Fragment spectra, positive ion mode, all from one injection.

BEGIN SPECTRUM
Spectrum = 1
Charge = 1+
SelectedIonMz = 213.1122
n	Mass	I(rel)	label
1	83.086	52	C6H11+ loss of C5H6O4
2	88.076	51
3	93.070	27	C7H9+ loss of C4H8O4
4	95.086	29	C7H11+ loss of C4H6O4
5	100.112	21
6	107.049	39	C7H7O+ loss of C4H10O3
7	109.101	19	C8H13+ loss of C3H4O4
8	111.081	29	C7H11O+ loss of C4H6O3
9	119.086	22	C9H11+ loss of C2H6O4
10	121.101	18	C9H13+ loss of C2H4O4
11	135.080	21	C9H11O+ loss of C2H6O3
12	153.091	19	C9H13O2+ loss of C2H4O2
13	157.086	25	C8H13O3+ loss of C3H4O
14	167.070	67	C9H11O3+ loss of C2H6O
15	175.096	23	C8H15O4+ loss of C3H2
16	194.115	53
17	195.101	22	C11H15O3+ loss of H2O
18	213.112	100	C11H17O4+ (precursor)
END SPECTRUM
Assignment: Ion formula C11H17O4+; adduct and structure open. It comes off at 2.6 min.
Structure candidates for C11H16O4 [M+H]+, most likely first: 8-oxo-8-prop-2-ynoxyoctanoic acid, C#CCOC(=O)CCCCCCC(=O)O, p=35%; not listed, p=65%

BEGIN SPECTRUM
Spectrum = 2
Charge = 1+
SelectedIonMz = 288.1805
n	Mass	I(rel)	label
1	71.050	12	C4H7O+
2	90.977	29
3	95.050	13	C6H7O+ loss of C8H19NO4
4	95.086	12	C7H11+ loss of C7H15NO5
5	99.045	24	C5H7O2+ loss of C9H19NO3
6	101.060	21	C5H9O2+ loss of C9H17NO3
7	105.070	14	C8H9+ loss of C6H17NO5
8	123.081	20	C8H11O+ loss of C6H15NO4
9	151.112	19	C10H15O+ loss of C4H11NO4
10	191.143	19	C13H19O+ loss of CH7NO4
11	207.138	28	C13H19O2+ loss of CH7NO3
12	208.883	12
13	209.153	100	C13H21O2+ loss of CH5NO3
14	225.149	19	C13H21O3+ loss of CH5NO2
15	226.144	18	C12H20NO3+ loss of C2H6O2
16	227.128	12	C12H19O4+ loss of C2H7NO
17	227.164	64	C13H23O3+ loss of CH3NO2
18	253.143	14	C14H21O4+ loss of H2O + NH3
END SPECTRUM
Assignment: Ion formula C14H26NO5+; adduct and structure open. It comes off at 2.8 min.

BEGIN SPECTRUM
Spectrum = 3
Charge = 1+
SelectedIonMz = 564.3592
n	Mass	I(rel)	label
1	70.066	48
2	72.081	14
3	84.045	8
4	84.081	8
5	86.061	6
6	86.097	30
7	87.045	10	C4H7O2+
8	89.060	100	C4H9O2+
9	120.081	20
10	129.102	15
11	131.070	5	C6H11O3+
12	133.086	51	C6H13O3+
13	136.076	11
14	159.092	13
15	177.112	10	C8H17O4+
16	233.128	7
17	235.108	6
18	560.375	5
END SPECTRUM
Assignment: Ion formula C24H54NO13+; adduct and structure open. Class: Organooxygen compounds. It comes off at 2.7 min.

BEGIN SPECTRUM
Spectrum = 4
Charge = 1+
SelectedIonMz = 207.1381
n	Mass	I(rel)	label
1	73.065	75	C4H9O+ loss of C9H10O
2	84.960	73
3	99.044	13	C5H7O2+ loss of C8H12
4	102.971	13
5	105.070	9	C8H9+ loss of C5H10O2
6	107.086	10	C8H11+ loss of C5H8O2
7	121.101	10	C9H13+ loss of C4H6O2
8	123.081	13	C8H11O+ loss of C5H8O
9	125.986	16
10	131.086	12	C10H11+ loss of C3H8O2
11	143.997	17
12	149.060	11	C9H9O2+ loss of C4H10
13	149.096	100	C10H13O+ loss of C3H6O
14	150.100	10
15	151.112	15	C10H15O+ loss of C3H4O
16	165.128	9	C11H17O+ loss of C2H2O
17	184.969	21
18	207.138	16	C13H19O2+ (precursor)
END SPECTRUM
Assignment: Ion formula C13H19O2+; adduct and structure open. May be an in-source fragment. It comes off at 2.7 min.

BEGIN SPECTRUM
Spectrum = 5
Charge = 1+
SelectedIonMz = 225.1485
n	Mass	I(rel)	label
1	71.050	19	C4H7O+ loss of C9H14O2
2	90.977	8
3	93.070	8	C7H9+ loss of C6H12O3
4	95.050	9	C6H7O+ loss of C7H14O2
5	99.044	100	C5H7O2+ loss of C8H14O
6	107.086	8	C8H11+ loss of C5H10O3
7	109.101	14	C8H13+ loss of C5H8O3
8	123.081	17	C8H11O+ loss of C5H10O2
9	133.052	23
10	149.096	13	C10H13O+ loss of C3H8O2
11	166.032	9
12	178.050	16
13	193.073	75
14	194.027	31
15	194.077	7
16	207.138	19	C13H19O2+ loss of H2O
17	210.022	7
18	211.030	10
END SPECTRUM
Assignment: C13H21O3+; most likely C13H20O3 as [M+H]+. No structure assigned. It comes off at 2.6 min.

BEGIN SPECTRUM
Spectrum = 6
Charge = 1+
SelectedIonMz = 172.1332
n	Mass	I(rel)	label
1	59.050	4	C3H7O+ loss of C6H11NO
2	67.055	58	C5H7+ loss of C4H11NO2
3	68.058	4
4	71.050	3
5	81.070	6	C6H9+ loss of C3H9NO2
6	83.086	6	C6H11+ loss of C3H7NO2
7	93.070	3
8	95.086	7	C7H11+ loss of C2H7NO2
9	100.112	8
10	109.101	100	C8H13+ loss of CH5NO2
11	110.105	10
12	111.081	4	C7H11O+ loss of C2H7NO
13	119.086	8	C9H11+ loss of 2 H2O + NH3
14	137.096	6	C9H13O+ loss of H2O + NH3
15	155.107	17	C9H15O2+ loss of NH3
END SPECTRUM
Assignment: C9H18NO2+; most likely C9H14O2 as [M+NH4]+. No structure assigned. It comes off at 2.7 min.

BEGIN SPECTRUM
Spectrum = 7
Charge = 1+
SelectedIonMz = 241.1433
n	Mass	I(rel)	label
1	71.050	13	C4H7O+ loss of C9H14O3
2	81.071	3
3	83.050	3
4	85.029	3
5	99.044	100	C5H7O2+ loss of C8H14O2
6	100.048	6
7	107.086	36	C8H11+ loss of C5H10O4
8	108.090	3
9	121.102	3
10	123.081	5	C8H11O+ loss of C5H10O3
11	125.096	39	C8H13O+ loss of C5H8O3
12	126.100	4
13	143.107	6	C8H15O2+ loss of C5H6O2
14	149.096	4
15	165.091	4	C10H13O2+ loss of C3H8O2
16	205.123	3
17	223.133	4
END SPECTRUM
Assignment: Ion formula C13H21O4+; adduct and structure open. It comes off at 2.7 min.

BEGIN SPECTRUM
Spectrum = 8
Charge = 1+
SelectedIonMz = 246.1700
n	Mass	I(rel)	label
1	71.050	5	C4H7O+ loss of C8H17NO3
2	74.097	8
3	81.071	6	C6H9+ loss of C6H15NO4
4	95.086	16	C7H11+ loss of C5H13NO4
5	113.060	5	C6H9O2+ loss of C6H15NO2
6	123.081	9	C8H11O+ loss of C4H13NO3
7	124.087	91
8	125.060	21	C7H9O2+ loss of C5H15NO2
9	125.096	7	C8H13O+ loss of C4H11NO3
10	147.117	7	C11H15+ loss of CH9NO4
11	165.127	10	C11H17O+ loss of CH7NO3
12	175.112	6	C12H15O+ loss of H9NO3
13	183.138	5	C11H19O2+ loss of CH5NO2
14	193.122	43	C12H17O2+ loss of 2 H2O + NH3
15	194.126	7
16	211.133	100	C12H19O3+ loss of H2O + NH3
17	212.136	15
18	224.927	6
END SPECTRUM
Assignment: C12H24NO4+; most likely C12H20O4 as [M+NH4]+. No structure assigned. It comes off at 2.8 min.

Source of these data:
Organism: Homo sapiens
Instrument: Q Exactive
Study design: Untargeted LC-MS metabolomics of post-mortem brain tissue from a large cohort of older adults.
Material: brain tissue
Dataset: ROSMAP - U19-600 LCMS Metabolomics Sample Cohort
Keywords: brain
